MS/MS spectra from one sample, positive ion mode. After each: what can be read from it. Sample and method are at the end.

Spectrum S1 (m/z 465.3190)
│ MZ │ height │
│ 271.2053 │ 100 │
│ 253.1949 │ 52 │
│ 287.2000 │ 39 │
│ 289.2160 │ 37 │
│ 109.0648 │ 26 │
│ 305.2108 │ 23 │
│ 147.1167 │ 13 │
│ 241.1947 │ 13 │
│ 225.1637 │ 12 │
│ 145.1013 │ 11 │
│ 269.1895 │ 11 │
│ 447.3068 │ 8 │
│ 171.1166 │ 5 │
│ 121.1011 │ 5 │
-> Ion formula C27H45O6+; adduct and structure open. Estimated probability 0.99. tR 278 s.
Peaks: 109.0648 C7H9O+; 121.1011 C9H13+; 145.1013 C11H13+; 147.1167 C11H15+; 171.1166 C13H15+; 225.1637 C17H21+; 241.1947 C18H25+; 253.1949 C19H25+; 271.2053 C19H27O+; 287.2000 C19H27O2+; 289.2160 C19H29O2+; 305.2108 C19H29O3+

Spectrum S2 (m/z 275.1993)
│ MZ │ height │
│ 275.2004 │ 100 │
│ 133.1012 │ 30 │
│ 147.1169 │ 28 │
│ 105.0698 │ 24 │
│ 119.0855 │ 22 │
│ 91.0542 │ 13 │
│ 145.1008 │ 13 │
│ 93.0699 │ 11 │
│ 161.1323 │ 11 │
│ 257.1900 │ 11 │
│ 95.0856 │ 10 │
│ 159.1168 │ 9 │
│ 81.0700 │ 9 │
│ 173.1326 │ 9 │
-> Ion formula C18H27O2+; adduct and structure open. Estimated probability 1.00. tR 278 s.
Peaks: 81.0700 C6H9+; 91.0542 C7H7+; 93.0699 C7H9+; 95.0856 C7H11+; 105.0698 C8H9+; 119.0855 C9H11+; 133.1012 C10H13+; 145.1008 C11H13+; 147.1169 C11H15+; 159.1168 C12H15+; 161.1323 C12H17+; 173.1326 C13H17+; 257.1900 C18H25O+ loss of H2O; 275.2004 precursor

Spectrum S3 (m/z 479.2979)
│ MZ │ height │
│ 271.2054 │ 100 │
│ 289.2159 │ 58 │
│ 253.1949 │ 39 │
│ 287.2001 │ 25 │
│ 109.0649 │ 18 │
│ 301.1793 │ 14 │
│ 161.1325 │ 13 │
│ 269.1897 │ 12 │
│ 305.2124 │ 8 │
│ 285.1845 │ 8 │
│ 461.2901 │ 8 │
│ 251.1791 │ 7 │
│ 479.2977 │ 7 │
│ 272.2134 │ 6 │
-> Ion formula C27H43O7+; adduct and structure open. Estimated probability 0.94. tR 279 s.
Peaks: 109.0649 C7H9O+; 161.1325 C12H17+; 251.1791 C19H23+; 253.1949 C19H25+; 269.1897 C19H25O+; 271.2054 C19H27O+; 285.1845 C19H25O2+; 287.2001 C19H27O2+; 289.2159 C19H29O2+; 301.1793 C19H25O3+; 461.2901 C27H41O6+ loss of H2O; 479.2977 precursor

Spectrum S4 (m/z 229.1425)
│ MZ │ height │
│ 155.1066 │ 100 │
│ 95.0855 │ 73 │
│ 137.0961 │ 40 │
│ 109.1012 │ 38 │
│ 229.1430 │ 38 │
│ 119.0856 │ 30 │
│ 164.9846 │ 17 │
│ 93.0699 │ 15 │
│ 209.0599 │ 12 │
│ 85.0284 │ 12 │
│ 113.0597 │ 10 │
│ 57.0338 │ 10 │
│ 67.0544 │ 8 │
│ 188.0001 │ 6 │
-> Ion C12H21O4+, likely [M+H]+ of C12H20O4; structure open. Estimated probability 0.94. tR 279 s.
Peaks: 57.0338 C3H5O+; 67.0544 C5H7+; 85.0284 C4H5O2+; 93.0699 C7H9+; 95.0855 C7H11+; 109.1012 C8H13+; 113.0597 C6H9O2+; 119.0856 C9H11+; 137.0961 C9H13O+ loss of C3H8O3; 155.1066 C9H15O2+ loss of C3H6O2; 229.1430 precursor

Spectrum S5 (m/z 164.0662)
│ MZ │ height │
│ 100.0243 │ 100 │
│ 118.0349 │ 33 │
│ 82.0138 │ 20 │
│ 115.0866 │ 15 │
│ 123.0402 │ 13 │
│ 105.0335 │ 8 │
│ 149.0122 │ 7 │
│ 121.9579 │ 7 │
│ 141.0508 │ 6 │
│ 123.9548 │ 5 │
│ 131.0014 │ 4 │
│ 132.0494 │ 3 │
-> No annotation. tR 280 s.

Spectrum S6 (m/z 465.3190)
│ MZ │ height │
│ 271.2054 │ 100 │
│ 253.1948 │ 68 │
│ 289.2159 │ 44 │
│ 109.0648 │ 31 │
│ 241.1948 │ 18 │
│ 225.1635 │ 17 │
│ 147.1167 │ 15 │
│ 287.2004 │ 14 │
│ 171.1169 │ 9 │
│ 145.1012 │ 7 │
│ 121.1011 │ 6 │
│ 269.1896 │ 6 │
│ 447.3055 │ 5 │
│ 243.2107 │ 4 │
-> Ion formula C27H45O6+; adduct and structure open. Estimated probability 0.99. tR 283 s.
Peaks: 109.0648 C7H9O+; 121.1011 C9H13+; 145.1012 C11H13+; 147.1167 C11H15+; 171.1169 C13H15+; 225.1635 C17H21+; 241.1948 C18H25+; 253.1948 C19H25+; 271.2054 C19H27O+; 287.2004 C19H27O2+; 289.2159 C19H29O2+

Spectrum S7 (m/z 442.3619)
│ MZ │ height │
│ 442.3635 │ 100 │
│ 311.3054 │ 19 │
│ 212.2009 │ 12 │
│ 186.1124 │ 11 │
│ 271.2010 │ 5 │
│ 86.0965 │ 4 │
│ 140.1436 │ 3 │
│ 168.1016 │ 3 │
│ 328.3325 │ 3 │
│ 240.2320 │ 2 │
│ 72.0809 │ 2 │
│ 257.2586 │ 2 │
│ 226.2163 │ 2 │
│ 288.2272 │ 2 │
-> Best ion formula, uncertain: C24H48N3O4+. Estimated probability 0.51. tR 283 s.
Peaks: 72.0809 C4H10N+; 86.0965 C5H12N+; 140.1436 C9H18N+; 168.1016 C9H14NO2+; 186.1124 C9H16NO3+; 212.2009 C13H26NO+; 226.2163 C14H28NO+; 240.2320 C15H30NO+; 257.2586 C15H33N2O+; 271.2010 C14H27N2O3+; 288.2272 C14H30N3O3+; 311.3054 C19H39N2O+; 328.3325 C19H42N3O+; 442.3635 precursor

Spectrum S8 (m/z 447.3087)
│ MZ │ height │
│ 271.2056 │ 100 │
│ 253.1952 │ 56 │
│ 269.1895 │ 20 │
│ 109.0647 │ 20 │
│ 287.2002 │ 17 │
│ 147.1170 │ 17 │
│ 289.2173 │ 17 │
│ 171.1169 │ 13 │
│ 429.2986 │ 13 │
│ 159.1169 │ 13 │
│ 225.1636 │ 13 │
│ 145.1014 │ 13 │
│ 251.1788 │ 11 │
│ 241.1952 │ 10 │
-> Ion formula C27H43O5+; adduct and structure open. Estimated probability 0.99. tR 284 s.
Peaks: 109.0647 C7H9O+; 145.1014 C11H13+; 147.1170 C11H15+; 159.1169 C12H15+; 171.1169 C13H15+; 225.1636 C17H21+; 241.1952 C18H25+; 253.1952 C19H25+; 269.1895 C19H25O+; 271.2056 C19H27O+; 287.2002 C19H27O2+; 429.2986 C27H41O4+ loss of H2O

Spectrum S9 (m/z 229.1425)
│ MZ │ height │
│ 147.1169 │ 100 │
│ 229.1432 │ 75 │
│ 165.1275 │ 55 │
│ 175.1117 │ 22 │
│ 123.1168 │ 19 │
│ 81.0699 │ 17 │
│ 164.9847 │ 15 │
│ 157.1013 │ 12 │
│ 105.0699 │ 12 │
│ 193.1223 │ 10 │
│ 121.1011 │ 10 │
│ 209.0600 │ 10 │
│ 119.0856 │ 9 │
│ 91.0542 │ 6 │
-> Tentative: FA 12:2;O2 (C12H20O4, [M+H]+). tR 285 s.
Peaks: 81.0699 C6H9+; 91.0542 C7H7+; 105.0699 C8H9+; 119.0856 C9H11+; 121.1011 C9H13+; 123.1168 C9H15+; 147.1169 C11H15+ loss of CH6O4; 157.1013 C12H13+ loss of H8O4; 165.1275 C11H17O+ loss of CH2O2 + H2O; 175.1117 C12H15O+ loss of 3 H2O; 193.1223 C12H17O2+ loss of 2 H2O; 229.1432 precursor

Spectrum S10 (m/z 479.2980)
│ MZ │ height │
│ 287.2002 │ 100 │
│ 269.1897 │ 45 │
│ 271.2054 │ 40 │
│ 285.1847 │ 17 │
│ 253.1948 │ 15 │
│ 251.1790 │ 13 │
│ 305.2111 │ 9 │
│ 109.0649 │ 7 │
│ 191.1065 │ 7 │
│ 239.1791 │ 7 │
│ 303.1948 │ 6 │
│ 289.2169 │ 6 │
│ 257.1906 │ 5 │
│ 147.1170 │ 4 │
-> Ion formula C27H43O7+; adduct and structure open. Estimated probability 0.94. tR 285 s.
Peaks: 109.0649 C7H9O+; 147.1170 C11H15+; 191.1065 C12H15O2+; 239.1791 C18H23+; 251.1790 C19H23+; 253.1948 C19H25+; 257.1906 C18H25O+; 269.1897 C19H25O+; 271.2054 C19H27O+; 285.1847 C19H25O2+; 287.2002 C19H27O2+; 289.2169 C19H29O2+; 303.1948 C19H27O3+; 305.2111 C19H29O3+

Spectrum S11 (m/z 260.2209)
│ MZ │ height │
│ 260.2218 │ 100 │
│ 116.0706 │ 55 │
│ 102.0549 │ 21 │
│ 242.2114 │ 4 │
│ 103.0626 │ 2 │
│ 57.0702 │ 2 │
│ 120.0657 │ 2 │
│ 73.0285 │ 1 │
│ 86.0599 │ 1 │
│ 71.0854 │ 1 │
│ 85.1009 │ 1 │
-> Ion C14H30NO3+, likely [M+H]+ of C14H29NO3; structure open. Estimated probability 0.90. tR 287 s.
Peaks: 102.0549 C4H8NO2+; 116.0706 C5H10NO2+; 242.2114 C14H28NO2+ loss of H2O; 260.2218 precursor

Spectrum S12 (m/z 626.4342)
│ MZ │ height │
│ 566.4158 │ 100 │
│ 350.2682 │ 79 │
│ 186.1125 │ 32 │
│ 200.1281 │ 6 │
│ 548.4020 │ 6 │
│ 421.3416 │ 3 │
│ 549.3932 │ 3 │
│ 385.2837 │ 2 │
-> Not annotated. tR 287 s.

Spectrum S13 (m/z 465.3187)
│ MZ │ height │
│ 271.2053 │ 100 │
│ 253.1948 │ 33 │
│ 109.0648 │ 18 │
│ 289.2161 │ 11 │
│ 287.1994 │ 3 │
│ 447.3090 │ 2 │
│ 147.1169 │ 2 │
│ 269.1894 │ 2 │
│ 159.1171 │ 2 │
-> Ion formula C27H45O6+; adduct and structure open. Estimated probability 0.99. tR 288 s.
Peaks: 109.0648 C7H9O+; 253.1948 C19H25+; 271.2053 C19H27O+; 289.2161 C19H29O2+

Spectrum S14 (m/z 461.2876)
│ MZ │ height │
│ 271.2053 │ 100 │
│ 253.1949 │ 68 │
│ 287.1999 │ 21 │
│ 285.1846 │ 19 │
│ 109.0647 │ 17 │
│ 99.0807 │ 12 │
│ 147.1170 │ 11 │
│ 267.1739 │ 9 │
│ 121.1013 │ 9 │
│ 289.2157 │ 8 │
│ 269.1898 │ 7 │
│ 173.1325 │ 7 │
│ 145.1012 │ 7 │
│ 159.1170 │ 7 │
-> Ion formula C27H41O6+; adduct and structure open. Estimated probability 0.99. tR 289 s.
Peaks: 99.0807 C6H11O+; 109.0647 C7H9O+; 121.1013 C9H13+; 145.1012 C11H13+; 147.1170 C11H15+; 159.1170 C12H15+; 173.1325 C13H17+; 253.1949 C19H25+; 267.1739 C19H23O+; 269.1898 C19H25O+; 271.2053 C19H27O+; 285.1846 C19H25O2+; 287.1999 C19H27O2+; 289.2157 C19H29O2+

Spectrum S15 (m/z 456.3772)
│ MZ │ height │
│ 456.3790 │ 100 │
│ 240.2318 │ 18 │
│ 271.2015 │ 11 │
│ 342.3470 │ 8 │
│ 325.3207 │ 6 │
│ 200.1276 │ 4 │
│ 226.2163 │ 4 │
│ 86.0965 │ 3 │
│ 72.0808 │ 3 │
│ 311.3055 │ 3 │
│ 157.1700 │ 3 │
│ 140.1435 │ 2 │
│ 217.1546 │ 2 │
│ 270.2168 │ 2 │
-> Ion C25H50N3O4+, likely [M+H]+ of C25H49N3O4; structure open. Estimated probability 0.92. tR 293 s.
Candidates for C25H49N3O4 [M+H]+, with the chance of each: CCCCCCCCCCC(=O)NCCCCNCCCCCNC(=O)CCCC(=O)O (in silico) 0.18; other 0.82
Peaks: 72.0808 C4H10N+; 86.0965 C5H12N+; 140.1435 C9H18N+; 157.1700 C9H21N2+; 200.1276 C10H18NO3+; 217.1546 C10H21N2O3+; 226.2163 C14H28NO+; 240.2318 C15H30NO+; 270.2168 C14H28N3O2+; 271.2015 C14H27N2O3+; 311.3055 C19H39N2O+; 325.3207 C20H41N2O+; 342.3470 C20H44N3O+; 456.3790 precursor

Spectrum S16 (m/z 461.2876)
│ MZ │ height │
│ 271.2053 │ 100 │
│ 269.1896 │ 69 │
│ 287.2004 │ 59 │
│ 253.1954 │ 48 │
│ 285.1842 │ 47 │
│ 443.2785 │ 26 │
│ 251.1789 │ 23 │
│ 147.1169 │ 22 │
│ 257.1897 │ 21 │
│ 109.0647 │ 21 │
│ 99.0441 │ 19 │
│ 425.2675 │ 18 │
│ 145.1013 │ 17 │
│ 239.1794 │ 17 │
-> Ion formula C27H41O6+; adduct and structure open. Estimated probability 0.93. tR 295 s.
Peaks: 99.0441 C5H7O2+; 109.0647 C7H9O+; 145.1013 C11H13+; 147.1169 C11H15+; 239.1794 C18H23+; 251.1789 C19H23+; 253.1954 C19H25+; 257.1897 C18H25O+; 269.1896 C19H25O+; 271.2053 C19H27O+; 285.1842 C19H25O2+; 287.2004 C19H27O2+; 425.2675 C27H37O4+ loss of 2 H2O; 443.2785 C27H39O5+ loss of H2O

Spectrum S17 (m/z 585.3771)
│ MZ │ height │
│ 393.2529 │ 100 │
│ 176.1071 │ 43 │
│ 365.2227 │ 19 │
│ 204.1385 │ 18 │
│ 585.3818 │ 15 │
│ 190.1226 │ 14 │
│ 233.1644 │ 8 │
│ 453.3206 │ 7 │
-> No confident match or formula. tR 295 s.

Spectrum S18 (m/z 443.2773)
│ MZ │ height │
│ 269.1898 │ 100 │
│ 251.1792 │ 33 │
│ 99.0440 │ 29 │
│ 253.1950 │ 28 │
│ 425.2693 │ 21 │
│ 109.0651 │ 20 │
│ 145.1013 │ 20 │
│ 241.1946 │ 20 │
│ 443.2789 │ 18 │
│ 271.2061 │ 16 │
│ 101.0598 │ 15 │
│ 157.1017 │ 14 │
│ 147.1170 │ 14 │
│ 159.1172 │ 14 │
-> Ion formula C27H39O5+; adduct and structure open. Estimated probability 0.99. tR 298 s.
Peaks: 99.0440 C5H7O2+; 101.0598 C5H9O2+; 109.0651 C7H9O+; 145.1013 C11H13+; 147.1170 C11H15+; 157.1017 C12H13+; 159.1172 C12H15+; 241.1946 C18H25+; 251.1792 C19H23+; 253.1950 C19H25+; 269.1898 C19H25O+; 271.2061 C19H27O+; 425.2693 C27H37O4+ loss of H2O; 443.2789 precursor

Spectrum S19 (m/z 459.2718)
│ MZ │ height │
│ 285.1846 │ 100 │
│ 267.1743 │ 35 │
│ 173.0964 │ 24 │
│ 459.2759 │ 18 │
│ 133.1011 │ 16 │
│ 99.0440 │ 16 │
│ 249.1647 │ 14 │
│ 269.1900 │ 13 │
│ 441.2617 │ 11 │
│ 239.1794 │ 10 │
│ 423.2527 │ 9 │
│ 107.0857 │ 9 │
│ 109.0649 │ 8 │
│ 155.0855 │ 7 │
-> Ion formula C27H39O6+; adduct and structure open. Likely class: Steroids and steroid derivatives. Estimated probability 0.94. tR 301 s.
Peaks: 99.0440 C5H7O2+; 107.0857 C8H11+; 109.0649 C7H9O+; 133.1011 C10H13+; 155.0855 C12H11+; 173.0964 C12H13O+; 239.1794 C18H23+; 267.1743 C19H23O+; 269.1900 C19H25O+; 285.1846 C19H25O2+; 423.2527 C27H35O4+ loss of 2 H2O; 459.2759 precursor

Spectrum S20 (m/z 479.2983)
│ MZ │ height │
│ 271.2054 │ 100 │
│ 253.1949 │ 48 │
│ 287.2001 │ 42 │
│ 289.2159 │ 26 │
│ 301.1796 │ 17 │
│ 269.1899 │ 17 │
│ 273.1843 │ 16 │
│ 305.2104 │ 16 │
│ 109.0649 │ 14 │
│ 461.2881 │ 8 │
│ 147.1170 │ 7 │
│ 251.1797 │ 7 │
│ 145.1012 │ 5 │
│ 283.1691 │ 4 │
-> Ion formula C27H43O7+; adduct and structure open. Estimated probability 0.94. tR 301 s.
Peaks: 109.0649 C7H9O+; 145.1012 C11H13+; 147.1170 C11H15+; 251.1797 C19H23+; 253.1949 C19H25+; 269.1899 C19H25O+; 271.2054 C19H27O+; 273.1843 C18H25O2+; 287.2001 C19H27O2+; 289.2159 C19H29O2+; 301.1796 C19H25O3+; 305.2104 C19H29O3+; 461.2881 C27H41O6+ loss of H2O

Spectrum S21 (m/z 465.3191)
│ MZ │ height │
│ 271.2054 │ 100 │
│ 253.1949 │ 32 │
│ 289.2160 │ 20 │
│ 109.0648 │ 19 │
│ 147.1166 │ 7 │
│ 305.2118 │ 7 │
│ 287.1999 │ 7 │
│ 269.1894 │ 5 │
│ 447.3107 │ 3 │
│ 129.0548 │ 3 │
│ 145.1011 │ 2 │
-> Ion formula C27H45O6+; adduct and structure open. Estimated probability 0.99. tR 305 s.
Peaks: 109.0648 C7H9O+; 147.1166 C11H15+; 253.1949 C19H25+; 271.2054 C19H27O+; 287.1999 C19H27O2+; 289.2160 C19H29O2+; 305.2118 C19H29O3+

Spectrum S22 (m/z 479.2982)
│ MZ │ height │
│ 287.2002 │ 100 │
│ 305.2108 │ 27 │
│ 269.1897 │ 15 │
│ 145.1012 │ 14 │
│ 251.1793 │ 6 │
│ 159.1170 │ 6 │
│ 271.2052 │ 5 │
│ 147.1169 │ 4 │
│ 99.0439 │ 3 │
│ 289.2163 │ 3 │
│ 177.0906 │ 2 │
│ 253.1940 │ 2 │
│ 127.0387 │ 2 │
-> Ion formula C27H43O7+; adduct and structure open. Estimated probability 0.94. tR 307 s.
Peaks: 145.1012 C11H13+; 159.1170 C12H15+; 251.1793 C19H23+; 269.1897 C19H25O+; 271.2052 C19H27O+; 287.2002 C19H27O2+; 305.2108 C19H29O3+

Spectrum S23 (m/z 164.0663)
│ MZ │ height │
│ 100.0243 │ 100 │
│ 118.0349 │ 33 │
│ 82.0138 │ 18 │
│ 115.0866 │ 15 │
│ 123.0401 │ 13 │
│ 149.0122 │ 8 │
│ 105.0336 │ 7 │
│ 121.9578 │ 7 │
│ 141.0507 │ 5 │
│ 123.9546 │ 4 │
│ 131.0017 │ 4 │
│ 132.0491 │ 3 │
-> Unknown. tR 310 s.

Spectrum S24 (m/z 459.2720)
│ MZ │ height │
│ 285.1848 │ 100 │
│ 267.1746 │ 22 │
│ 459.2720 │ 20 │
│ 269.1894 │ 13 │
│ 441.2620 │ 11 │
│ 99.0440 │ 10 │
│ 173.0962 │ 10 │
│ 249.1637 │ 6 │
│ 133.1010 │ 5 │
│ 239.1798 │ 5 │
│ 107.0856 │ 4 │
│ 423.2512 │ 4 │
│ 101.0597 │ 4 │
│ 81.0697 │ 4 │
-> Ion formula C27H39O6+; adduct and structure open. Likely class: Steroids and steroid derivatives. Estimated probability 0.94. tR 310 s.
Peaks: 99.0440 C5H7O2+; 107.0856 C8H11+; 133.1010 C10H13+; 173.0962 C12H13O+; 239.1798 C18H23+; 249.1637 C19H21+; 267.1746 C19H23O+; 269.1894 C19H25O+; 285.1848 C19H25O2+; 441.2620 C27H37O5+ loss of H2O; 459.2720 precursor

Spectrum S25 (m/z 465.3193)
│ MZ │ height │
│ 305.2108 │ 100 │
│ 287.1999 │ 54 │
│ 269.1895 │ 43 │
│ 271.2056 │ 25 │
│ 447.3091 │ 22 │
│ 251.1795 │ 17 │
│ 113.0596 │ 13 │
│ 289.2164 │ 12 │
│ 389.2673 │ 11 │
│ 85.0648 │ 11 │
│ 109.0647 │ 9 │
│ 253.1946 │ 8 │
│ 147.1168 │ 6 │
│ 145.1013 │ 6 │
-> Ion formula C27H45O6+; adduct and structure open. Estimated probability 1.00. tR 312 s.
Peaks: 85.0648 C5H9O+; 109.0647 C7H9O+; 113.0596 C6H9O2+; 145.1013 C11H13+; 147.1168 C11H15+; 251.1795 C19H23+; 253.1946 C19H25+; 271.2056 C19H27O+; 287.1999 C19H27O2+; 289.2164 C19H29O2+; 305.2108 C19H29O3+; 389.2673 C24H37O4+ loss of C3H8O2; 447.3091 C27H43O5+ loss of H2O

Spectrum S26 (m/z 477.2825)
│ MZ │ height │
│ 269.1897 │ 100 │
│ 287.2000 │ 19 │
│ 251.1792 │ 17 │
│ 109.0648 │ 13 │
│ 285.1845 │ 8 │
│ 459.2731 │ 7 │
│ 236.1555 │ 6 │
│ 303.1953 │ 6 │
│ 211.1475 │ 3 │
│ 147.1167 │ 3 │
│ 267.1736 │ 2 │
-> Best ion formula, uncertain: C27H41O7+. Estimated probability 0.85. tR 312 s.
Peaks: 109.0648 C7H9O+; 251.1792 C19H23+; 269.1897 C19H25O+; 285.1845 C19H25O2+; 287.2000 C19H27O2+; 303.1953 C19H27O3+; 459.2731 C27H39O6+ loss of H2O

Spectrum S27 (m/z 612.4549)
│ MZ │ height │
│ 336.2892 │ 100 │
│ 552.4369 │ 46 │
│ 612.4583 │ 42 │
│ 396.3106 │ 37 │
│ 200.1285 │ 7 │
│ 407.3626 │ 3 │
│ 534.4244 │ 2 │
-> Not annotated. tR 313 s.

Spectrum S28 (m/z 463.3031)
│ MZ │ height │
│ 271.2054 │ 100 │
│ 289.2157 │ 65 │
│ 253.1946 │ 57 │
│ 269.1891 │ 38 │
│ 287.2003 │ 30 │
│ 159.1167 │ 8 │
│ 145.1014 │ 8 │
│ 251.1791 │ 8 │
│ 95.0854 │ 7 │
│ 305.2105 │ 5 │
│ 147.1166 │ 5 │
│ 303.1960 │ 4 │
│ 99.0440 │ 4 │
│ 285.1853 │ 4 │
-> Ion formula C27H43O6+; adduct and structure open. Estimated probability 0.94. tR 315 s.
Peaks: 95.0854 C7H11+; 99.0440 C5H7O2+; 145.1014 C11H13+; 147.1166 C11H15+; 159.1167 C12H15+; 251.1791 C19H23+; 253.1946 C19H25+; 269.1891 C19H25O+; 271.2054 C19H27O+; 285.1853 C19H25O2+; 287.2003 C19H27O2+; 289.2157 C19H29O2+; 303.1960 C19H27O3+; 305.2105 C19H29O3+

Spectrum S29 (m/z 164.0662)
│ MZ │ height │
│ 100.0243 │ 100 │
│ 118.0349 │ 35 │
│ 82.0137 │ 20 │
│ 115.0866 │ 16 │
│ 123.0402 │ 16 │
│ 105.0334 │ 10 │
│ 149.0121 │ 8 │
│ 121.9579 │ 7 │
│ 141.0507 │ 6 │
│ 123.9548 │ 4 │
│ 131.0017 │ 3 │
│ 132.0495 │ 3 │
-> Unassigned. tR 316 s.

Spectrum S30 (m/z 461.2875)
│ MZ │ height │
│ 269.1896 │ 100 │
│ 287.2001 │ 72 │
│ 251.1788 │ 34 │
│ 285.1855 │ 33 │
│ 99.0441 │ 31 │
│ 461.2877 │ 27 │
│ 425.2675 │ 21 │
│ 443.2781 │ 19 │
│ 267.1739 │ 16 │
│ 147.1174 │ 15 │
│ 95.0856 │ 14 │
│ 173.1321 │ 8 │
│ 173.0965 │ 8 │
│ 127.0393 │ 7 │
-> Ion formula C27H41O6+; adduct and structure open. Likely class: Steroids and steroid derivatives. Estimated probability 0.98. tR 317 s.
Peaks: 95.0856 C7H11+; 99.0441 C5H7O2+; 127.0393 C6H7O3+; 147.1174 C11H15+; 173.0965 C12H13O+; 173.1321 C13H17+; 251.1788 C19H23+; 267.1739 C19H23O+; 269.1896 C19H25O+; 285.1855 C19H25O2+; 287.2001 C19H27O2+; 425.2675 C27H37O4+ loss of 2 H2O; 443.2781 C27H39O5+ loss of H2O; 461.2877 precursor

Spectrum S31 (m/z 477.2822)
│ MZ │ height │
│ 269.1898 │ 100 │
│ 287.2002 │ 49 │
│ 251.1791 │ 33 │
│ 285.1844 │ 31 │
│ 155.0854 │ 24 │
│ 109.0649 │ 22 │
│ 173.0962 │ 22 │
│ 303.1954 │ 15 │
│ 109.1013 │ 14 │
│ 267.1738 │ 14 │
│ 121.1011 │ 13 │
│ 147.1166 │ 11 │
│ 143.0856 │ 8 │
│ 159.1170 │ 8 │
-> Best ion formula, uncertain: C27H41O7+. Estimated probability 0.81. tR 318 s.
Peaks: 109.0649 C7H9O+; 109.1013 C8H13+; 121.1011 C9H13+; 143.0856 C11H11+; 147.1166 C11H15+; 155.0854 C12H11+; 159.1170 C12H15+; 173.0962 C12H13O+; 251.1791 C19H23+; 267.1738 C19H23O+; 269.1898 C19H25O+; 285.1844 C19H25O2+; 287.2002 C19H27O2+; 303.1954 C19H27O3+

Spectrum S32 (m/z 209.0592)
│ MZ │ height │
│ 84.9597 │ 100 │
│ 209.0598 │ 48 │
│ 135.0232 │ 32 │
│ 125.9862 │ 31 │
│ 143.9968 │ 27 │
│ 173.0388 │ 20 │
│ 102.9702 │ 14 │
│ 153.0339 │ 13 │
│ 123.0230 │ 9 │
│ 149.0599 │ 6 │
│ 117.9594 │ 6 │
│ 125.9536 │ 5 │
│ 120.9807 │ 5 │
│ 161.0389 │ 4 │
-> No annotation. tR 318 s.

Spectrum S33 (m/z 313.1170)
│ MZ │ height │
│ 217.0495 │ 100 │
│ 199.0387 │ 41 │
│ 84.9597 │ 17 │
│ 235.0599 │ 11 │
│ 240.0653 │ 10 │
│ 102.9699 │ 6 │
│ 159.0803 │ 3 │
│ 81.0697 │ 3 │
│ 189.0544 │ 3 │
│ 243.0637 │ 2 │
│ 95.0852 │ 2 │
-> Formula only (level 4): C17H16N2O4, [M+H]+. tR 318 s.
Peaks: 199.0387 C12H7O3+; 217.0495 C12H9O4+ loss of C5H8N2; 240.0653 C14H10NO3+ loss of C3H7NO

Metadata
Sample origin: Equus quagga boehmi
Instrument: Q Exactive
Preparation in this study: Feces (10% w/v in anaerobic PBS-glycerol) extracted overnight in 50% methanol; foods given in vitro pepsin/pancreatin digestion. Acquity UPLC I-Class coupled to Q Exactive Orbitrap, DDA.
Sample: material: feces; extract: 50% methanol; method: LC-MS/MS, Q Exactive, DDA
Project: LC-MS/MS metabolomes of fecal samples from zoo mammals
Tags: Feces
